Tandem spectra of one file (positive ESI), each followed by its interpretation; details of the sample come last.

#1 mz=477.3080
70.0655; 27 C4H8N+
72.0812; 97 C4H10N+
84.0810; 12 C5H10N+
86.0966; 100 C5H12N+
120.0809; 18
166.0866; 18 C9H12NO2+
171.1498; 10 C9H19N2O+
185.1651; 57 C10H21N2O+
213.1600; 58 C11H21N2O2+
265.1546; 43 C14H21N2O3+
Result: C25H41N4O5+; most likely C25H40N4O5 as [M+H]+. No structure assigned. Class: Polypeptides. Eluted at 171 s.
Structure candidates for C25H40N4O5 [M+H]+, most likely first: CCC(C)C(N)C(=O)NC(C(=O)NC(C(=O)NC(Cc1ccccc1)C(=O)O)C(C)C)C(C)C (in silico) 0.19; CC(C)CC(N)C(=O)NC(C(=O)NC(C(=O)NC(Cc1ccccc1)C(=O)O)C(C)C)C(C)C (in silico) 0.03; not listed 0.78

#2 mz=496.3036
86.0966; 14 C5H12N+
104.1071; 20 C5H14NO+
184.0735; 100 C5H15NO4P+
185.0771; 5
Result: [M+H]+ of PC 15:0, C23H46NO8P. Eluted at 193 s.

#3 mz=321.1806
83.0857; 18 C6H11+
108.0809; 51 C7H10N+
126.0915; 42 C7H12NO+
136.0758; 17 C8H10NO+
150.0916; 76 C9H12NO+
168.1021; 100 C9H14NO2+
178.0864; 58 C10H12NO2+
196.0970; 30 C10H14NO3+
275.1754; 34 C16H23N2O2+ loss of CH2O2
303.1700; 30 C17H23N2O3+ loss of H2O
Result: C17H25N2O4+; most likely C17H24N2O4 as [M+H]+. No structure assigned. Eluted at 188 s.

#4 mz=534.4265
70.0655; 39 C4H8N+
72.0812; 92 C4H10N+
84.0810; 25 C5H10N+
86.0967; 78 C5H12N+
120.0808; 22
129.1024; 15
446.3269; 40 C27H44NO4+ loss of C4H12N2
517.4014; 25 C31H53N2O4+ loss of NH3
518.4014; 13
534.4272; 100 C31H56N3O4+ (precursor)
Result: C31H56N3O4+; most likely C31H55N3O4 as [M+H]+. No structure assigned. Class: Steroids and steroid derivatives. Eluted at 174 s.
Structure candidates for C31H55N3O4 [M+H]+, most likely first: CC(CCC(=O)NCCCNCCCCN)C1CCC2C3C(=O)C(O)C4CC(O)CCC4(C)C3CCC12C (in silico) 0.13; not listed 0.87

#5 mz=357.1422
70.0654; 7 C4H8N+
72.0811; 9 C4H10N+
81.0700; 7 C6H9+
84.0810; 15 C5H10N+
86.0966; 28 C5H12N+
185.1649; 10
281.1261; 37 C15H18N2NaO2+ loss of C2H4O3
325.1160; 100 C16H18N2NaO4+ loss of CH4O
326.1198; 23
357.1420; 46 C17H22N2NaO5+ (precursor)
Result: C17H22N2NaO5+; most likely C17H22N2O5 as [M+Na]+. No structure assigned. This ion alone may not settle the call. Eluted at 183 s.

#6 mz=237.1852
81.0702; 32 C6H9+
95.0857; 100 C7H11+
97.1014; 12 C7H13+
107.0857; 13 C8H11+
109.1014; 51 C8H13+
121.1014; 29 C9H13+
123.1170; 22 C9H15+
137.1326; 12 C10H17+
177.1641; 15 C13H21+ loss of C2H4O2
237.1851; 42 C15H25O2+ (precursor)
Result: C15H25O2+; most likely C15H24O2 as [M+H]+. No structure assigned. Eluted at 178 s.

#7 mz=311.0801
92.0496; 20 C6H6N+
108.0445; 33 C6H6NO+
155.0690; 5
156.0115; 67 C6H6NO2S+
156.0770; 73 C6H10N3O2+
157.0151; 5
157.0808; 5
218.0234; 12 C6H8N3O4S+ loss of C6H7N
245.1033; 18 C12H13N4O2+ loss of H2O2S
311.0804; 100 C12H15N4O4S+ (precursor)
Result: Putatively Sulfadimethoxine (C12H14N4O4S, [M+H]+): COc1cc(NS(=O)(=O)c2ccc(N)cc2)nc(OC)n1 Could also be Sulfadoxine (COc1ncnc(NS(=O)(=O)c2ccc(N)cc2)c1OC). Compound class: Benzenoids > Benzene and substituted derivatives. Eluted at 187 s.

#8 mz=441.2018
145.0285; 18 C9H5O2+
177.0548; 100 C10H9O3+ feruloyl acylium
178.0582; 10
265.1546; 28 C14H21N2O3+ from *NCCCCNC(=O)C=Cc1ccc(O)c(OC)c1
266.1577; 5
Result: [M+H]+, C24H28N2O6, c1c(C=CC(=O)NCCCCNC(=O)C=Cc2ccc(O)c(OC)c2)ccc(O)c1OC, Diferuloyl putrescine [level 2]. Compound class: Phenols. Eluted at 194 s.

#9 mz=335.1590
210.1125; 5 C11H16NO3+
229.1341; 9 C14H17N2O+
243.1128; 4 C14H15N2O2+ loss of C3H8O3
257.1286; 100 C15H17N2O2+ loss of C2H6O3
258.1320; 18
259.1440; 6 C15H19N2O2+ loss of C2H4O3
285.1232; 24 C16H17N2O3+ loss of CH6O2
303.1335; 57 C16H19N2O4+ loss of CH4O
304.1368; 12
Result: C17H23N2O5+; most likely C17H22N2O5 as [M+H]+. No structure assigned. Eluted at 182 s.

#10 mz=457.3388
70.0656; 8 C4H8N+
72.0811; 21 C4H10N+
84.0811; 7 C5H10N+
86.0967; 100 C5H12N+
87.1000; 6
185.1653; 26 C10H21N2O+
199.1810; 8 C11H23N2O+
213.1601; 26 C11H21N2O2+
227.1759; 7 C12H23N2O2+
245.1862; 20 C12H25N2O3+
Result: C23H45N4O5+; most likely C23H44N4O5 as [M+H]+. No structure assigned. Eluted at 172 s.

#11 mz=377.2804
70.0655; 26 C4H8N+
72.0812; 100 C4H10N+
84.0810; 24 C5H10N+
86.0967; 34 C5H12N+
120.0809; 29
121.1013; 24 C9H13+
171.1496; 24 C9H19N2O+
180.1019; 37 C10H14NO2+
359.2714; 20 C22H35N2O2+ loss of H2O
377.2807; 77 C22H37N2O3+ (precursor)
Result: Best ion formula, uncertain: C22H37N2O3+. This ion alone may not settle the call. Eluted at 172 s.

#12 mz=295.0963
84.0810; 3
107.0493; 3 C7H7O+
221.0968; 12 C16H13O+ loss of C2H2O3
225.0913; 5 C15H13O2+ loss of C3H2O2
249.0913; 21 C17H13O2+ loss of CH2O2
250.0948; 4
267.1017; 38 C17H15O3+ loss of CO
268.1046; 7
277.0859; 7 C18H13O3+ loss of H2O
295.0963; 100 C18H15O4+ (precursor)
Result: Composition C18H15O4+; not identified further. Eluted at 174 s.

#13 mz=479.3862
70.0655; 18 C4H8N+
72.0812; 62 C4H10N+
84.0810; 14 C5H10N+
86.0967; 32 C5H12N+
89.0598; 9
120.0808; 9
443.3635; 10 C28H47N2O2+ loss of 2 H2O
461.3750; 12 C28H49N2O3+ loss of H2O
462.3571; 19 C28H48NO4+ loss of NH3
479.3847; 100 C28H51N2O4+ (precursor)
Result: Composition C28H51N2O4+; not identified further. Eluted at 185 s.

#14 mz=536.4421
72.0811; 41 C4H10N+
112.0759; 8 C6H10NO+
394.3106; 12 C24H42O4+•
412.3215; 9
430.3324; 8
448.3425; 7 C27H46NO4+ loss of C4H12N2
465.3693; 6 C27H49N2O4+ loss of C4H9N
519.4160; 20 C31H55N2O4+ loss of NH3
520.4192; 7
536.4425; 100 C31H58N3O4+ (precursor)
Result: Composition C31H58N3O4+; not identified further. Class: Steroids and steroid derivatives. Eluted at 188 s.

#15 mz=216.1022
91.0544; 57 C7H7+
117.0701; 10 C9H9+ loss of C4H5NO2
155.0715; 14
156.0812; 23 C11H10N+ loss of C2H4O2
172.0759; 11 C11H10NO+ loss of C2H4O
173.0832; 24 C11H11NO+•
174.0912; 17 C11H12NO+ loss of C2H2O
198.0918; 15 C13H12NO+ loss of H2O
198.1490; 11
216.1025; 100 C13H14NO2+ (precursor)
Result: Composition C13H14NO2+; not identified further. Eluted at 180 s.

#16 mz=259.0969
107.0492; 16 C7H7O+
139.0391; 100 C7H7O3+
140.0424; 8
153.0548; 11 C8H9O3+
259.0963; 20 C15H15O4+ (precursor)
Result: C15H15O4+; most likely C15H14O4 as [M+H]+. No structure assigned. Eluted at 181 s.
Structure candidates for C15H14O4 [M+H]+, most likely first: Apigeniflavan, Oc1ccc(C2CCc3c(O)cc(O)cc3O2)cc1 0.13; 5'-Hydroxyequol, Oc1ccc(C2COc3cc(O)cc(O)c3C2)cc1 0.11; not listed 0.76

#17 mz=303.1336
124.0758; 7 C7H10NO+
180.1022; 30 C10H14NO2+
229.1337; 14 C14H17N2O+ loss of C2H2O3
243.1130; 23 C14H15N2O2+ loss of C2H4O2
257.1286; 82 C15H17N2O2+ loss of CH2O2
258.1115; 6 C15H16NO3+ loss of CH3NO
258.1323; 14
285.1232; 100 C16H17N2O3+ loss of H2O
286.1272; 19
303.1340; 18 C16H19N2O4+ (precursor)
Result: Composition C16H19N2O4+; not identified further. Eluted at 184 s.

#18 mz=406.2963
81.0702; 4 C6H9+
86.0967; 4 C5H12N+
95.0857; 5 C7H11+
107.0858; 4 C8H11+
147.1170; 4 C11H15+
159.1169; 4 C12H15+
353.2495; 5 C24H33O2+ loss of 2 H2O + NH3
388.2854; 35 C24H38NO3+ loss of H2O
389.2884; 10
406.2961; 100 C24H40NO4+ (precursor)
Result: C24H40NO4+; most likely C24H39NO4 as [M+H]+. No structure assigned. Class: Steroids and steroid derivatives. Eluted at 196 s.
Structure candidates for C24H39NO4 [M+H]+, most likely first: CC(CCC(=O)O)C1CCC2C3C(=NO)CC4CC(O)CCC4(C)C3CCC12C 0.13; CC(CCC(=O)O)C1CCC2C3NC(=O)CC4CC(O)CCC4(C)C3CCC12C 0.10; CC(CCC(=O)O)C1CCC2C3CCC4CC(O)CCC4(C)C3CC(=O)NC12C 0.06; CC(CCC(=O)O)C1CCC2C3C(N)C(=O)C4CC(O)CCC4(C)C3CCC12C (in silico) 0.06; CC(CCC(=O)O)C1CCC2C1(C)CCC1C3(C)CCC(O)CC3CC(=O)C12N 0.04; not listed 0.61

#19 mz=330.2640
81.0702; 14 C6H9+
93.0700; 12 C7H9+
95.0856; 12 C7H11+
109.1014; 10 C8H13+
121.1013; 12 C9H13+
123.0443; 12 C7H7O2+
277.2160; 12 C18H29O2+ loss of 2 H2O + NH3
294.2430; 24 C18H32NO2+ loss of 2 H2O
312.2528; 39 C18H34NO3+ loss of H2O
330.2641; 100 C18H36NO4+ (precursor)
Result: C18H36NO4+; most likely C18H35NO4 as [M+H]+. No structure assigned. Eluted at 179 s.

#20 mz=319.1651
148.0758; 88 C9H10NO+
149.0792; 9
166.0865; 100 C9H12NO2+
167.0900; 9
194.0814; 52 C10H12NO3+
195.0849; 6
231.1495; 4 C14H19N2O+ loss of C3H4O3
273.1598; 29 C16H21N2O2+ loss of CH2O2
274.1631; 6
301.1542; 17 C17H21N2O3+ loss of H2O
Result: Composition C17H23N2O4+; not identified further. Eluted at 180 s.

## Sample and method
Organism: Mus musculus
Acquired on: QExactive
Preparation in this study: Fecal pellets dried, homogenized, extracted with 50% methanol, resuspended in 50:50 methanol/water. UHPLC Kinetex C18 with water/acetonitrile 0.1% formic acid gradient, Q Exactive, positive mode, data-dependent MS2.
Material: feces
Time: 2 weeks
Strain: DBA/2J
Study: Mouse Paroxetine administration
